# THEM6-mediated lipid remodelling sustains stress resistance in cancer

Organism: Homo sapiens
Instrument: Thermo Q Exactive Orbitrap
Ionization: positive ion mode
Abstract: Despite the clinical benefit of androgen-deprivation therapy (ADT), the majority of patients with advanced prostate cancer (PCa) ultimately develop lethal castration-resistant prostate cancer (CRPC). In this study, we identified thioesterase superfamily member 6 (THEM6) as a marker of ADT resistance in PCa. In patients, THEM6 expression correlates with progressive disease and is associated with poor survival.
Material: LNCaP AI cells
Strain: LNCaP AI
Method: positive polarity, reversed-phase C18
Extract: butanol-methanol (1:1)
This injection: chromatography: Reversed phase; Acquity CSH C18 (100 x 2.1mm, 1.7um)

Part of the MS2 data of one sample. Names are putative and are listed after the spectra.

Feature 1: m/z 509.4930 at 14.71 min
strong (>30%): 509.4948 [C33H65O3+ precursor] 85.1013 [C6H13+] 71.0858 [C5H11+] 57.0703 [C4H9+] 57.0339 [C3H5O+]
medium (5-30%): 99.1168 [C7H15+]
weak (<5%): 221.7965 111.1169
Feature 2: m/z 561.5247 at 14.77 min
strong (>30%): 561.5242 [C37H69O3+ precursor] 111.1171 [C8H15+] 97.1015 [C7H13+] 85.1013 [C6H13+] 83.0857 [C6H11+] 71.0859 [C5H11+] 69.0702 [C5H9+] 57.0703 [C4H9+]
medium (5-30%): 539.1633 365.8591 271.2736 181.8639 135.1425 121.1011 [C9H13+] 95.0857 [C7H11+] 81.0700 [C6H9+] 74.9816 57.0339 [C3H5O+] 55.0545 [C4H7+]
Feature 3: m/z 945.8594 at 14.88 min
strong (>30%): 776.7533 [C50H98NO4+ (loss of C9H15NO2)] 772.7741 643.2839 628.6522 397.6783 371.2666
Feature 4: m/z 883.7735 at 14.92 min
strong (>30%): 883.7727 [C55H104NaO6+ precursor]
medium (5-30%): 627.5349 [C39H72NaO4+] 601.5155 [C37H70NaO4+] 599.5035 [C37H68NaO4+]
weak (<5%): 727.6526 719.7886 605.5513 [C39H73O4+] 579.5369 [C37H71O4+] 577.5230 510.1999 335.7188 93.0392
Feature 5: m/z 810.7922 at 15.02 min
strong (>30%): 537.5247 [C35H69O3+] 85.1013 [C6H13+] 71.0858 [C5H11+]
medium (5-30%): 551.5024 99.1166 [C7H15+] 57.0703 57.0339
weak (<5%): 761.3792 639.1124 565.5519 546.1251 523.4740 225.2548 117.0468 113.1333 [C8H17+] 56.9868

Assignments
1 (509.4930): Ion formula probably C33H65O3+.
2 (561.5247): Ion formula probably C37H69O3+.
3 (945.8594): The ion is C59H113N2O6+. This ion alone may not settle the call.
4 (883.7735): C55H104NaO6+; most likely C55H104O6 as [M+Na]+. No structure assigned.
5 (810.7922): Level 3: C51H100O5 | [M+NH4]+ | TG O-48:0 or isomer.
